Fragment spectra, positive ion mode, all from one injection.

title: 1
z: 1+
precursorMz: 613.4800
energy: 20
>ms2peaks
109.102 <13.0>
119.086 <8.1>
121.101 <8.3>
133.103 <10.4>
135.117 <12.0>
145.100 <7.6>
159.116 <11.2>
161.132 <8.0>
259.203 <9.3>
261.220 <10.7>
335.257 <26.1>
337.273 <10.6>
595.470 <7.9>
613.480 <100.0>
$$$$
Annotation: Ion C39H65O5+, likely [M+H]+ of C39H64O5; structure open. (p = 0.93). RT 229 s.
Assigned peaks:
109.102 C8H13+
119.086 C9H11+
121.101 C9H13+
135.117 C10H15+
145.100 C11H13+
159.116 C12H15+
161.132 C12H17+
261.220 C18H29O+
335.257 C21H35O3+
337.273 C21H37O3+
595.470 C39H63O4+ (loss of H2O)
613.480 C39H65O5+ precursor

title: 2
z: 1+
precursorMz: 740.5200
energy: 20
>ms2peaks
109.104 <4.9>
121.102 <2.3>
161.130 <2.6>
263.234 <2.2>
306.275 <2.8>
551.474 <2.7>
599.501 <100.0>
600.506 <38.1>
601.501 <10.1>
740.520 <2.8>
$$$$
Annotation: Lipid: PE 36:4 (C41H74NO8P, [M+H]+). RT 245 s.
Assigned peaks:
599.501 C39H67O4+
740.520 C41H75NO8P+ precursor

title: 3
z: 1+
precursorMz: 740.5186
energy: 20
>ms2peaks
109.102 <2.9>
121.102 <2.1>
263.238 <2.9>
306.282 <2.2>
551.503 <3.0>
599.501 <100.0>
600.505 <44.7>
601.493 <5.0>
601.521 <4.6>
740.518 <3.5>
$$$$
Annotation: phosphatidylethanolamine; PE 36:4; C41H74NO8P; [M+H]+. Sum composition; the individual chains are not resolved. RT 244 s.
Assigned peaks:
599.501 C39H67O4+
601.493 C35H70O5P+
601.521 C39H69O4+
740.518 C41H75NO8P+ precursor

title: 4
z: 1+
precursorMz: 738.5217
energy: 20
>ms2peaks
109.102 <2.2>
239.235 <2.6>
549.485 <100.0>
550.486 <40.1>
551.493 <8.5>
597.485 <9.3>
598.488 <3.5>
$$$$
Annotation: PG 32:1, C38H73O10P, [M+NH4]+; phosphatidylglycerol (or its isomer BMP) by its class-specific fragments. RT 234 s.
Assigned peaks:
549.485 C35H65O4+
597.485 C32H70O7P+

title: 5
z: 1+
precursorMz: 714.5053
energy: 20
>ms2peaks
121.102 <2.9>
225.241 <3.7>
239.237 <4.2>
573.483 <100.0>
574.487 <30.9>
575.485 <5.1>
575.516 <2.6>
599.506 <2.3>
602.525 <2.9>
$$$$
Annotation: phosphatidylethanolamine; PE 34:3; C39H72NO8P; [M+H]+. RT 246 s.
Assigned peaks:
239.237 C16H31O+

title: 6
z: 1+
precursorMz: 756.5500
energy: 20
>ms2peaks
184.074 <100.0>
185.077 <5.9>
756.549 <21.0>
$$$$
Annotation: Ion C42H79NO8P+, likely [M+H]+ of C42H78NO8P; structure open. (p = 0.98). RT 246 s.
Assigned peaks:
184.074 C5H15NO4P+
756.549 C42H79NO8P+ precursor

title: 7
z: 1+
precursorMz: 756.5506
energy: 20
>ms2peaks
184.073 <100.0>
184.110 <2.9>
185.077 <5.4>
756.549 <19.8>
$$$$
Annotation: Lipid: PC 34:3 (C42H78NO8P, [M+H]+). Only the total of carbons and double bonds is known. RT 237 s.
Assigned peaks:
184.073 C5H15NO4P+
756.549 C42H79NO8P+ precursor

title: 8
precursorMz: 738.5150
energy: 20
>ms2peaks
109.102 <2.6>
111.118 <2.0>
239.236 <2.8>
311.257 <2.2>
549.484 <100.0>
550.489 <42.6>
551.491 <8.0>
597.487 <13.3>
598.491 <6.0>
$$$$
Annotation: Not annotated. RT 233 s.

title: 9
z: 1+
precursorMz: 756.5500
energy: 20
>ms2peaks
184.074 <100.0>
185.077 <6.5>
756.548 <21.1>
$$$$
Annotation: Ion C42H79NO8P+, likely [M+H]+ of C42H78NO8P; structure open. Likely class: Glycerophospholipids. (p = 0.98). RT 245 s.
Assigned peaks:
184.074 C5H15NO4P+
756.548 C42H79NO8P+ precursor

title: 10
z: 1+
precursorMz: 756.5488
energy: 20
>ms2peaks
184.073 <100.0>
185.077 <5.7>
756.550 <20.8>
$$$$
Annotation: Ion C42H79NO8P+, likely [M+H]+ of C42H78NO8P; structure open. Likely class: Glycerophospholipids. (p = 0.98). RT 243 s.
Assigned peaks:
184.073 C5H15NO4P+
756.550 C42H79NO8P+ precursor

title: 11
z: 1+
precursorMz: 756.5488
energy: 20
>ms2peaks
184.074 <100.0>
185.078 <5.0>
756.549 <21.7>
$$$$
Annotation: Ion C42H79NO8P+, likely [M+H]+ of C42H78NO8P; structure open. (p = 0.98). RT 243 s.
Assigned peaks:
184.074 C5H15NO4P+
756.549 C42H79NO8P+ precursor

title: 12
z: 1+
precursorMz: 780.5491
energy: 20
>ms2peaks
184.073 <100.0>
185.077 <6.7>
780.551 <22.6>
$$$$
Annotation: Ion C44H79NO8P+, likely [M+H]+ of C44H78NO8P; structure open. Likely class: Glycerophospholipids. (p = 0.99). RT 234 s.
Assigned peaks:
184.073 C5H15NO4P+
780.551 C44H79NO8P+ precursor

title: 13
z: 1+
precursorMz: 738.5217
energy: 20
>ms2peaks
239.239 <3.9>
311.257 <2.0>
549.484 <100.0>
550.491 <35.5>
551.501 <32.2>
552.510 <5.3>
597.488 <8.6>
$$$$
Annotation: Lipid: PG 32:1 (C38H73O10P, [M+NH4]+). Sum composition; the individual chains are not resolved. RT 235 s.
Assigned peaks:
551.501 C35H67O4+

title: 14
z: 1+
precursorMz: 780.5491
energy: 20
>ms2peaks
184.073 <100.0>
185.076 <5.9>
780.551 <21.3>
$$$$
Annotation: Ion C44H79NO8P+, likely [M+H]+ of C44H78NO8P; structure open. (p = 0.99). RT 230 s.
Assigned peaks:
184.073 C5H15NO4P+
780.551 C44H79NO8P+ precursor

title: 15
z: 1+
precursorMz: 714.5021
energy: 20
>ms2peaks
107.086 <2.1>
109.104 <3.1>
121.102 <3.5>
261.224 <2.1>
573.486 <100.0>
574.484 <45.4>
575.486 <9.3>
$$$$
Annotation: phosphatidylethanolamine; PE 34:3; C39H72NO8P; [M+H]+. RT 244 s.
Assigned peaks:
573.486 C37H65O4+
574.484 C36H64NO4+

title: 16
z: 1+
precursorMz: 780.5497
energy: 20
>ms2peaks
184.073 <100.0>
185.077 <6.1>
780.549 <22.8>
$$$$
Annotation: Ion C44H79NO8P+, likely [M+H]+ of C44H78NO8P; structure open. (p = 1.00). RT 233 s.
Assigned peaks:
184.073 C5H15NO4P+
780.549 C44H79NO8P+ precursor

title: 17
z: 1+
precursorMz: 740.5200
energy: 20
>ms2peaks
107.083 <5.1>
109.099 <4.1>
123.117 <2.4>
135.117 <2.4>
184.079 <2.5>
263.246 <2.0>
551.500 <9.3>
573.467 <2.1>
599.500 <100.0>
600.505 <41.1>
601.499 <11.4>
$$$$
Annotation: phosphatidylethanolamine; PE 36:4; C41H74NO8P; [M+H]+. RT 246 s.
Assigned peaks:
551.500 C35H67O4+
599.500 C39H67O4+

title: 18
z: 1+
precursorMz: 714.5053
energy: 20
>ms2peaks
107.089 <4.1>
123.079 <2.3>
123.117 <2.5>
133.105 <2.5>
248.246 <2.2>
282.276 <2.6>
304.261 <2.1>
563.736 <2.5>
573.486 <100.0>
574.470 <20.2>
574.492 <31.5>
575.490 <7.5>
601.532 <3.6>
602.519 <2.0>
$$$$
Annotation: Level 3: PE 34:3 | C39H72NO8P | [M+H]+. RT 245 s.
Assigned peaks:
573.486 C37H65O4+

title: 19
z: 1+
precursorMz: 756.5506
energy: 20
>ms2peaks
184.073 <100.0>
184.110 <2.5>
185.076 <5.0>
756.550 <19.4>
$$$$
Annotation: Ion C42H79NO8P+, likely [M+H]+ of C42H78NO8P; structure open. Likely class: Glycerophospholipids. (p = 0.98). RT 236 s.
Assigned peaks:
184.073 C5H15NO4P+
756.550 C42H79NO8P+ precursor

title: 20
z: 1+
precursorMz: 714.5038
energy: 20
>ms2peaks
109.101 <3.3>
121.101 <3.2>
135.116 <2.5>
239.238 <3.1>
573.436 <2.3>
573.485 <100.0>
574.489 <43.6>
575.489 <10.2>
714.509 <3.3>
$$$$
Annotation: phosphatidylethanolamine; PE 34:3; C39H72NO8P; [M+H]+. Sum composition; the individual chains are not resolved. RT 241 s.
Assigned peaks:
573.485 C37H65O4+
714.509 C39H73NO8P+ precursor

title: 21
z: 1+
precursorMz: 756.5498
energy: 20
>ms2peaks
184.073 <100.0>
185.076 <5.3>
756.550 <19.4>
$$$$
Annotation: Ion C42H79NO8P+, likely [M+H]+ of C42H78NO8P; structure open. Likely class: Glycerophospholipids. (p = 0.98). RT 240 s.
Assigned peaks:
184.073 C5H15NO4P+
756.550 C42H79NO8P+ precursor

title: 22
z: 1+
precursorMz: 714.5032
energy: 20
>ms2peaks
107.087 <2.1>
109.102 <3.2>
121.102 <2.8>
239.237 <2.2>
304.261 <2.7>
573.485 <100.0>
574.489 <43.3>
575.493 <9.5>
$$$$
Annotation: Lipid: PE 34:3 (C39H72NO8P, [M+H]+). Sum composition; the individual chains are not resolved. RT 239 s.
Assigned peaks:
573.485 C37H65O4+

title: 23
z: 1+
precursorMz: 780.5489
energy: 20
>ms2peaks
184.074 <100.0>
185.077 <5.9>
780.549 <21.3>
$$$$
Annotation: Ion C44H79NO8P+, likely [M+H]+ of C44H78NO8P; structure open. Likely class: Glycerophospholipids. (p = 1.00). RT 227 s.
Assigned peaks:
184.074 C5H15NO4P+
780.549 C44H79NO8P+ precursor

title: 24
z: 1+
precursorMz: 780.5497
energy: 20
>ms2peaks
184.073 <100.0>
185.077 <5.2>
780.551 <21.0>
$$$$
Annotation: Ion C44H79NO8P+, likely [M+H]+ of C44H78NO8P; structure open. Likely class: Glycerophospholipids. (p = 1.00). RT 232 s.
Assigned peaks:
184.073 C5H15NO4P+
780.551 C44H79NO8P+ precursor

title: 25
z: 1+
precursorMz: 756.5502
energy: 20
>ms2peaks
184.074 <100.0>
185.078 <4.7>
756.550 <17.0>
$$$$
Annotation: Ion C42H79NO8P+, likely [M+H]+ of C42H78NO8P; structure open. Likely class: Glycerophospholipids. (p = 0.98). RT 247 s.
Assigned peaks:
184.074 C5H15NO4P+
756.550 C42H79NO8P+ precursor

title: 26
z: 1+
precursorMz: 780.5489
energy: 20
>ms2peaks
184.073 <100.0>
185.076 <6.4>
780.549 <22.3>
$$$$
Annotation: Ion C44H79NO8P+, likely [M+H]+ of C44H78NO8P; structure open. Likely class: Glycerophospholipids. (p = 0.99). RT 228 s.
Assigned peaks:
184.073 C5H15NO4P+
780.549 C44H79NO8P+ precursor

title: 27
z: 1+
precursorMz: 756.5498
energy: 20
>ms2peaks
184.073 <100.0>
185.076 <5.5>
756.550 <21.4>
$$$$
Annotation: Ion C42H79NO8P+, likely [M+H]+ of C42H78NO8P; structure open. Likely class: Glycerophospholipids. (p = 0.98). RT 241 s.
Assigned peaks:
184.073 C5H15NO4P+
756.550 C42H79NO8P+ precursor

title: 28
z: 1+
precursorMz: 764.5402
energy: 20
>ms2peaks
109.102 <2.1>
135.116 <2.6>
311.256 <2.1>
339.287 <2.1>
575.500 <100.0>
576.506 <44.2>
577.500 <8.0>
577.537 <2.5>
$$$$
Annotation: Lipid: PG 34:2 (C40H75O10P, [M+NH4]+). Only the total of carbons and double bonds is known. RT 237 s.
Assigned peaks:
575.500 C37H67O4+
577.500 C33H69O7+

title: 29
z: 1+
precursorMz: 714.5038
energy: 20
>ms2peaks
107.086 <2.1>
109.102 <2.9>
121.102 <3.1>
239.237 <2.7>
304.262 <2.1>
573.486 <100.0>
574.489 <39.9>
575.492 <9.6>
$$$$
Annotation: phosphatidylethanolamine; PE 34:3; C39H72NO8P; [M+H]+. RT 240 s.
Assigned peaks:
573.486 C37H65O4+

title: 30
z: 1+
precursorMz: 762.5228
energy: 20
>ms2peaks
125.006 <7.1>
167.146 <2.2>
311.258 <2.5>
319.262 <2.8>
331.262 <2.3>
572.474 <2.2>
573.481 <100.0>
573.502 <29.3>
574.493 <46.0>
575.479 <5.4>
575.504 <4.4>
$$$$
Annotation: Composition C40H77NO10P+; not identified further. Likely class: Glycerophospholipids. This ion alone may not settle the call. (p = 0.91). RT 226 s.
Assigned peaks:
573.502 C34H70O4P+
574.493 C33H69NO4P+
575.479 C33H68O5P+
575.504 C37H67O4+

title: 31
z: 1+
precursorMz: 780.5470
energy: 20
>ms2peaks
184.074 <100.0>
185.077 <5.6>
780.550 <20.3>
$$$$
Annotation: Ion C44H79NO8P+, likely [M+H]+ of C44H78NO8P; structure open. (p = 0.99). RT 226 s.
Assigned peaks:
184.074 C5H15NO4P+
780.550 C44H79NO8P+ precursor

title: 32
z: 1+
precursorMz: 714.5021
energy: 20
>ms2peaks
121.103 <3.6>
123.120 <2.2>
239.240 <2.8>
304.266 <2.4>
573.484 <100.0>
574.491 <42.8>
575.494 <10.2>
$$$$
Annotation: Fragments are those of a phosphatidylethanolamine. Mass fits PE 34:3, C39H72NO8P, as [M+H]+. RT 243 s.
Assigned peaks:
573.484 C37H65O4+

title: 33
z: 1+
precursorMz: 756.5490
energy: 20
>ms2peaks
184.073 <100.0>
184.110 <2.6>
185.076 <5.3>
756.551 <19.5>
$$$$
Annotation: Ion C42H79NO8P+, likely [M+H]+ of C42H78NO8P; structure open. Likely class: Glycerophospholipids. (p = 0.98). RT 239 s.
Assigned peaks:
184.073 C5H15NO4P+
756.551 C42H79NO8P+ precursor

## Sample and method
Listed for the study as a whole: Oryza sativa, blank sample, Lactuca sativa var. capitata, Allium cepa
Instrument: Waters Xevo G2 Q-Tof
This injection: growth med: soil (promix and vermiculite); tissue: leaf, stem; cultivar: Hime tougan
Project: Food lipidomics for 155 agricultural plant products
